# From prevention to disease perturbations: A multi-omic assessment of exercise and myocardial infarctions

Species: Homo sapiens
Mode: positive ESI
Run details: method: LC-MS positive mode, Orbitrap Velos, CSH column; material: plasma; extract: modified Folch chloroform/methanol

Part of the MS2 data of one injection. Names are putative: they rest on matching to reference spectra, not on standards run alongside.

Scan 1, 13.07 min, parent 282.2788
95.085 73 C7H11+ loss of C11H25NO
97.101 111 C7H13+ loss of C11H23NO
100.076 48 C5H10NO+ loss of C13H26
109.101 68 C8H13+ loss of C10H23NO
111.080 41 C7H11O+ loss of C11H25N
111.117 90 C8H15+ loss of C10H21NO
114.091 91 C6H12NO+ loss of C12H24
121.101 64 C9H13+ loss of C9H23NO
123.117 44 C9H15+ loss of C9H21NO
125.096 42 C8H13O+ loss of C10H23N
128.107 75 C7H14NO+ loss of C11H22
135.117 103 C10H15+ loss of C8H21NO
139.112 39 C9H15O+ loss of C9H21N
142.123 58 C8H16NO+ loss of C10H20
149.133 98 C11H17+ loss of C7H19NO
156.138 45 C9H18NO+ loss of C9H18
163.148 63
170.154 40 C10H20NO+ loss of C8H16
177.164 44
247.242 348 C18H31+ loss of H2O + NH3
265.253 307 C18H33O+ loss of NH3
282.279 999 C18H36NO+ (precursor)
ID: Lipid FA 18:1 amide (C18H35NO, [M+H]+), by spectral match. Double-bond position and branching are not determined.

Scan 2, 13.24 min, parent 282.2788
95.085 69 C7H11+ loss of C11H25NO
97.101 107 C7H13+ loss of C11H23NO
100.076 51 C5H10NO+ loss of C13H26
109.101 61 C8H13+ loss of C10H23NO
111.080 42 C7H11O+ loss of C11H25N
111.117 80 C8H15+ loss of C10H21NO
114.091 89 C6H12NO+ loss of C12H24
121.101 64 C9H13+ loss of C9H23NO
123.117 41 C9H15+ loss of C9H21NO
125.096 45 C8H13O+ loss of C10H23N
128.107 78 C7H14NO+ loss of C11H22
135.117 101 C10H15+ loss of C8H21NO
139.112 40 C9H15O+ loss of C9H21N
142.123 60 C8H16NO+ loss of C10H20
149.133 96 C11H17+ loss of C7H19NO
156.138 46 C9H18NO+ loss of C9H18
163.148 67
170.154 40 C10H20NO+ loss of C8H16
177.164 46
247.242 345 C18H31+ loss of H2O + NH3
265.253 295 C18H33O+ loss of NH3
282.279 999 C18H36NO+ (precursor)
ID: FA 18:1 amide, C18H35NO, [M+H]+ (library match).

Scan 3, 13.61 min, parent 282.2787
95.085 73 C7H11+ loss of C11H25NO
97.101 117 C7H13+ loss of C11H23NO
100.076 50 C5H10NO+ loss of C13H26
109.101 69 C8H13+ loss of C10H23NO
111.080 42 C7H11O+ loss of C11H25N
111.117 87 C8H15+ loss of C10H21NO
114.091 91 C6H12NO+ loss of C12H24
121.101 62 C9H13+ loss of C9H23NO
123.117 41 C9H15+ loss of C9H21NO
125.096 44 C8H13O+ loss of C10H23N
128.107 79 C7H14NO+ loss of C11H22
135.117 107 C10H15+ loss of C8H21NO
139.112 43 C9H15O+ loss of C9H21N
142.123 56 C8H16NO+ loss of C10H20
149.133 98 C11H17+ loss of C7H19NO
156.138 49 C9H18NO+ loss of C9H18
163.148 64
170.154 40 C10H20NO+ loss of C8H16
177.164 45
247.242 349 C18H31+ loss of H2O + NH3
265.253 306 C18H33O+ loss of NH3
282.279 999 C18H36NO+ (precursor)
ID: C18H35NO, seen as [M+H]+: FA 18:1 amide.

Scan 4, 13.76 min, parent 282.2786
95.085 78 C7H11+ loss of C11H25NO
97.101 126 C7H13+ loss of C11H23NO
100.076 55 C5H10NO+ loss of C13H26
109.101 68 C8H13+ loss of C10H23NO
111.117 90 C8H15+ loss of C10H21NO
114.091 92 C6H12NO+ loss of C12H24
121.101 66 C9H13+ loss of C9H23NO
123.117 44 C9H15+ loss of C9H21NO
125.096 45 C8H13O+ loss of C10H23N
128.107 83 C7H14NO+ loss of C11H22
135.117 106 C10H15+ loss of C8H21NO
139.112 42 C9H15O+ loss of C9H21N
142.123 65 C8H16NO+ loss of C10H20
149.133 104 C11H17+ loss of C7H19NO
156.138 47 C9H18NO+ loss of C9H18
163.148 77
170.154 43 C10H20NO+ loss of C8H16
177.164 56
191.180 40
247.242 357 C18H31+ loss of H2O + NH3
265.253 315 C18H33O+ loss of NH3
282.279 999 C18H36NO+ (precursor)
ID: Lipid FA 18:1 amide (C18H35NO, [M+H]+), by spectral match. The chain is known only by its carbons and double bonds.

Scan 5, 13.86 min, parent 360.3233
120.152 14
122.096 200 C8H12N+
128.953 74
149.184 14
164.920 29
174.999 20
244.167 15
291.185 17
300.834 35
360.324 999 C22H43NNaO+ (precursor)
ID: Lipid FA 22:1 amide (C22H43NO, [M+Na]+); chains and positions are not fixed. Another ion of the same compound would help confirm this.

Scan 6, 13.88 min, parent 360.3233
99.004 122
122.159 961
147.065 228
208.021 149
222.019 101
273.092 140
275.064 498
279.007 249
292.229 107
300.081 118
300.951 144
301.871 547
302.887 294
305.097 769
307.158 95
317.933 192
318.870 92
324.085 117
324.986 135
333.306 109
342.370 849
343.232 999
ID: No annotation.

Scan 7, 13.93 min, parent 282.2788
95.085 76 C7H11+ loss of C11H25NO
97.101 125 C7H13+ loss of C11H23NO
100.076 56 C5H10NO+ loss of C13H26
109.101 67 C8H13+ loss of C10H23NO
111.080 47 C7H11O+ loss of C11H25N
111.117 92 C8H15+ loss of C10H21NO
114.091 95 C6H12NO+ loss of C12H24
121.101 67 C9H13+ loss of C9H23NO
123.117 45 C9H15+ loss of C9H21NO
125.096 41 C8H13O+ loss of C10H23N
128.107 80 C7H14NO+ loss of C11H22
135.117 101 C10H15+ loss of C8H21NO
142.123 59 C8H16NO+ loss of C10H20
149.133 95 C11H17+ loss of C7H19NO
156.138 49 C9H18NO+ loss of C9H18
163.148 67
170.154 41 C10H20NO+ loss of C8H16
177.164 48
191.180 40
247.242 355 C18H31+ loss of H2O + NH3
265.253 307 C18H33O+ loss of NH3
282.279 999 C18H36NO+ (precursor)
ID: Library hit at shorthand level: FA 18:1 amide | C18H35NO | [M+H]+.

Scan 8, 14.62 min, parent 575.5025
93.070 71 C7H9+
95.085 394 C7H11+
97.101 91 C7H13+
107.085 63 C8H11+
109.101 270 C8H13+
111.117 37 C8H15+
119.086 37 C9H11+
121.101 100 C9H13+
123.117 198 C9H15+
133.101 70 C10H13+
135.117 83 C10H15+
137.133 107 C10H17+
147.117 47 C11H15+
149.132 53 C11H17+
151.148 44 C11H19+
161.132 62 C12H17+
163.148 49 C12H19+
175.148 56 C13H19+
239.237 113 C16H31O+
245.226 41 C18H29+
263.237 150 C18H31O+
575.503 999 C37H67O4+ (precursor)
ID: Ion formula C37H67O4+; adduct and structure open.

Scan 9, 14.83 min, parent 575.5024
93.070 70 C7H9+
95.085 418 C7H11+
97.101 91 C7H13+
107.085 68 C8H11+
109.101 287 C8H13+
111.117 37 C8H15+
119.086 39 C9H11+
121.101 95 C9H13+
123.117 208 C9H15+
133.101 70 C10H13+
135.117 77 C10H15+
137.133 105 C10H17+
147.117 54 C11H15+
149.133 53 C11H17+
151.148 47 C11H19+
161.133 62 C12H17+
163.148 52 C12H19+
175.148 65 C13H19+
239.237 120 C16H31O+
245.227 42 C18H29+
263.237 157 C18H31O+
575.504 999 C37H67O4+ (precursor)
ID: Ion formula C37H67O4+; adduct and structure open.

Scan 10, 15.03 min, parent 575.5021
93.070 71 C7H9+
95.085 428 C7H11+
97.101 98 C7H13+
107.085 59 C8H11+
109.101 290 C8H13+
111.117 34 C8H15+
119.086 39 C9H11+
121.101 87 C9H13+
123.117 205 C9H15+
133.101 72 C10H13+
135.117 74 C10H15+
137.132 102 C10H17+
147.117 56 C11H15+
149.132 53 C11H17+
151.148 43 C11H19+
161.132 61 C12H17+
163.148 51 C12H19+
175.148 62 C13H19+
239.237 116 C16H31O+
245.227 43 C18H29+
263.237 157 C18H31O+
575.503 999 C37H67O4+ (precursor)
ID: Ion formula C37H67O4+; adduct and structure open.

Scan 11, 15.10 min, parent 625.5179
91.054 238 C7H7+
93.070 187 C7H9+
95.085 359 C7H11+
97.101 147 C7H13+
105.070 187 C8H9+
107.085 142 C8H11+
109.101 238 C8H13+
117.070 117 C9H9+
119.085 275 C9H11+
121.101 263 C9H13+
123.117 103 C9H15+
131.085 147 C10H11+
133.101 208 C10H13+
135.117 177 C10H15+
145.101 93 C11H13+
147.117 99 C11H15+
149.132 106 C11H17+
203.179 216 C15H23+
265.253 151 C18H33O+
339.289 999 C21H39O3+
393.300 97 C24H41O4+
625.517 611 C41H69O4+ (precursor)
ID: C41H69O4+; most likely C41H70O5 as [M+H-H2O]+. No structure assigned. Likely class: Glycerolipids.

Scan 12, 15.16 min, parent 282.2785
95.085 77 C7H11+ loss of C11H25NO
97.101 114 C7H13+ loss of C11H23NO
100.076 58 C5H10NO+ loss of C13H26
109.101 67 C8H13+ loss of C10H23NO
111.080 43 C7H11O+ loss of C11H25N
111.117 88 C8H15+ loss of C10H21NO
114.091 96 C6H12NO+ loss of C12H24
121.101 66 C9H13+ loss of C9H23NO
123.117 41 C9H15+ loss of C9H21NO
125.096 45 C8H13O+ loss of C10H23N
128.107 85 C7H14NO+ loss of C11H22
135.117 113 C10H15+ loss of C8H21NO
139.112 44 C9H15O+ loss of C9H21N
142.123 62 C8H16NO+ loss of C10H20
149.133 100 C11H17+ loss of C7H19NO
156.138 50 C9H18NO+ loss of C9H18
163.148 69
170.154 42 C10H20NO+ loss of C8H16
177.164 54
247.242 350 C18H31+ loss of H2O + NH3
265.253 317 C18H33O+ loss of NH3
282.279 999 C18H36NO+ (precursor)
ID: C18H35NO, seen as [M+H]+: FA 18:1 amide. The chain is known only by its carbons and double bonds.

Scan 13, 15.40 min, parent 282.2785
95.085 75 C7H11+ loss of C11H25NO
97.101 119 C7H13+ loss of C11H23NO
100.075 52 C5H10NO+ loss of C13H26
109.101 65 C8H13+ loss of C10H23NO
111.080 44 C7H11O+ loss of C11H25N
111.117 85 C8H15+ loss of C10H21NO
114.091 96 C6H12NO+ loss of C12H24
121.101 62 C9H13+ loss of C9H23NO
123.117 43 C9H15+ loss of C9H21NO
125.096 41 C8H13O+ loss of C10H23N
128.107 75 C7H14NO+ loss of C11H22
135.117 109 C10H15+ loss of C8H21NO
139.112 42 C9H15O+ loss of C9H21N
142.123 58 C8H16NO+ loss of C10H20
149.132 103 C11H17+ loss of C7H19NO
156.138 46 C9H18NO+ loss of C9H18
163.148 71
177.164 47
191.179 42
247.242 353 C18H31+ loss of H2O + NH3
265.253 310 C18H33O+ loss of NH3
282.279 999 C18H36NO+ (precursor)
ID: [M+H]+ of FA 18:1 amide, C18H35NO; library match, given at the level the spectrum supports.

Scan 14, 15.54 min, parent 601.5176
91.054 55 C7H7+
93.070 171 C7H9+
95.085 415 C7H11+
97.101 122 C7H13+
105.070 54 C8H9+
107.085 147 C8H11+
109.101 279 C8H13+
119.086 55 C9H11+
121.101 211 C9H13+
123.117 154 C9H15+
133.101 69 C10H13+
135.117 164 C10H15+
137.132 70 C10H17+
147.117 57 C11H15+
149.133 99 C11H17+
161.133 66 C12H17+
163.148 142 C12H19+
175.148 58 C13H19+
239.237 56 C16H31O+
263.237 88 C18H31O+
265.253 95 C18H33O+
601.519 999 C39H69O4+ (precursor)
ID: C39H69O4+; most likely C39H70O5 as [M+H-H2O]+. No structure assigned.

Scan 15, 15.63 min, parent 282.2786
95.085 77 C7H11+ loss of C11H25NO
97.101 117 C7H13+ loss of C11H23NO
100.075 49 C5H10NO+ loss of C13H26
109.101 70 C8H13+ loss of C10H23NO
111.080 41 C7H11O+ loss of C11H25N
111.117 85 C8H15+ loss of C10H21NO
114.091 91 C6H12NO+ loss of C12H24
121.101 62 C9H13+ loss of C9H23NO
123.117 40 C9H15+ loss of C9H21NO
125.096 47 C8H13O+ loss of C10H23N
128.107 74 C7H14NO+ loss of C11H22
135.117 109 C10H15+ loss of C8H21NO
139.112 43 C9H15O+ loss of C9H21N
142.123 55 C8H16NO+ loss of C10H20
149.132 99 C11H17+ loss of C7H19NO
156.138 46 C9H18NO+ loss of C9H18
163.148 67
170.154 43 C10H20NO+ loss of C8H16
177.164 50
247.242 340 C18H31+ loss of H2O + NH3
265.252 318 C18H33O+ loss of NH3
282.279 999 C18H36NO+ (precursor)
ID: Lipid FA 18:1 amide (C18H35NO, [M+H]+), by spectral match.

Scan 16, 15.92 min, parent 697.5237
146.982 125 C2H5NaO4P+
474.467 26
492.477 30
514.459 999
638.452 423 C34H66NNaO6P+ loss of C3H9N
697.526 35 C37H75N2NaO6P+ (precursor)
ID: Lipid SM 32:1;O2 (C37H75N2O6P, [M+Na]+); chains and positions are not fixed.

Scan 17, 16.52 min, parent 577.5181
93.070 82 C7H9+
95.085 598 C7H11+
97.101 258 C7H13+
107.085 83 C8H11+
109.101 433 C8H13+
111.117 137 C8H15+
121.101 279 C9H13+
123.117 216 C9H15+
125.133 36 C9H17+
135.117 273 C10H15+
137.133 107 C10H17+
149.133 132 C11H17+
151.148 67 C11H19+
153.128 49 C10H17O+
163.148 52 C12H19+
165.164 61 C12H21+
221.227 29 C16H29+
239.237 142 C16H31O+
247.242 110 C18H31+
265.253 236 C18H33O+
266.256 27
577.519 999 C37H69O4+ (precursor)
ID: Ion formula C37H69O4+; adduct and structure open.

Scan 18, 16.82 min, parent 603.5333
93.070 135 C7H9+
95.085 722 C7H11+
97.101 230 C7H13+
107.085 130 C8H11+
109.101 478 C8H13+
111.117 144 C8H15+
121.101 240 C9H13+
123.117 310 C9H15+
133.101 104 C10H13+
135.117 232 C10H15+
137.133 145 C10H17+
147.117 73 C11H15+
149.132 124 C11H17+
151.148 79 C11H19+
161.132 88 C12H17+
163.148 81 C12H19+
175.148 80 C13H19+
247.242 62 C18H31+
263.237 180 C18H31O+
265.252 125 C18H33O+
267.268 70 C18H35O+
603.534 999 C39H71O4+ (precursor)
ID: C39H71O4+; most likely C39H72O5 as [M+H-H2O]+. No structure assigned. Likely class: Glycerolipids.

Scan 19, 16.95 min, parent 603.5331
93.070 76 C7H9+
95.085 421 C7H11+
97.101 137 C7H13+
107.085 66 C8H11+
109.101 290 C8H13+
111.117 70 C8H15+
119.086 39 C9H11+
121.101 92 C9H13+
123.117 203 C9H15+
133.101 66 C10H13+
135.117 83 C10H15+
137.133 104 C10H17+
147.117 57 C11H15+
149.133 57 C11H17+
151.148 43 C11H19+
161.133 63 C12H17+
163.148 48 C12H19+
175.148 56 C13H19+
245.227 45 C18H29+
263.237 151 C18H31O+
267.268 78 C18H35O+
603.534 999 C39H71O4+ (precursor)
ID: C39H71O4+; most likely C39H72O5 as [M+H-H2O]+. No structure assigned.

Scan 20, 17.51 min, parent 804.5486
146.982 923 C2H5NaO4P+
184.074 27
263.237 37
465.238 78
502.330 25
599.504 415 C39H67O4+
600.508 70
621.486 999
622.489 175
745.479 185 C41H71NaO8P+ loss of C3H9N
746.484 33
804.552 54 C44H80NNaO8P+ (precursor)
ID: C44H80NNaO8P+; most likely C44H80NO8P as [M+Na]+. No structure assigned.

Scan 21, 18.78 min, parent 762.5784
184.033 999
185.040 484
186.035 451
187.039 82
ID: No annotation.

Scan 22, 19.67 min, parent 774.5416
125.000 32
184.073 999 C5H15NO4P+
185.077 231
186.078 83
292.300 32
385.274 167 C25H37O3+
390.277 45 C20H41NO4P+
ID: Ion formula C45H77NO7P+; adduct and structure open.

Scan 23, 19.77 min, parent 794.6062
125.000 30
146.982 123
184.073 999 C5H15NO4P+
185.077 104
589.518 27
590.523 31
611.500 55 C33H72O7P+ loss of C13H13N
612.504 75
736.499 22
ID: C46H85NO7P+; most likely C46H84NO7P as [M+H]+. No structure assigned. Likely class: Glycerophospholipids.

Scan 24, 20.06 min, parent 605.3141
159.081 103 C11H11O+
193.042 88
197.133 36
213.164 118 C16H21+
215.143 285 C15H19O+
223.052 266 C11H12O3P+
241.063 79
243.175 107 C17H23O+
271.206 552 C19H27O+
272.209 96
279.115 999 C15H20O3P+
280.118 134
297.125 145
335.178 437 C19H28O3P+
336.181 76
343.086 96
361.097 66
399.149 36
417.160 41
493.191 65
549.253 39
605.317 465 C33H51O6P2+ (precursor)
ID: Formula C33H50O6P2, ion [M+H]+. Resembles Bis (2,4-di-tert-butylphenyl) pentaerythritol diphosphite (C(C)(C)(C)c1ccc(OP2OCC3(COP(Oc4ccc(C(C)(C)C)cc4C(C)(C)C)OC3)CO2)c(C(C)(C)C)c1) but not peak for peak; possibly an isomer.

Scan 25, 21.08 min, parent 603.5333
93.070 69 C7H9+
95.085 419 C7H11+
97.101 126 C7H13+
107.085 61 C8H11+
109.101 292 C8H13+
111.117 71 C8H15+
119.085 37 C9H11+
121.101 88 C9H13+
123.117 205 C9H15+
133.101 76 C10H13+
135.117 73 C10H15+
137.133 105 C10H17+
147.117 59 C11H15+
149.132 58 C11H17+
151.148 45 C11H19+
161.132 72 C12H17+
163.148 45 C12H19+
175.148 67 C13H19+
245.227 48 C18H29+
263.237 152 C18H31O+
267.268 73 C18H35O+
603.534 999 C39H71O4+ (precursor)
ID: C39H71O4+; most likely C39H72O5 as [M+H-H2O]+. No structure assigned.
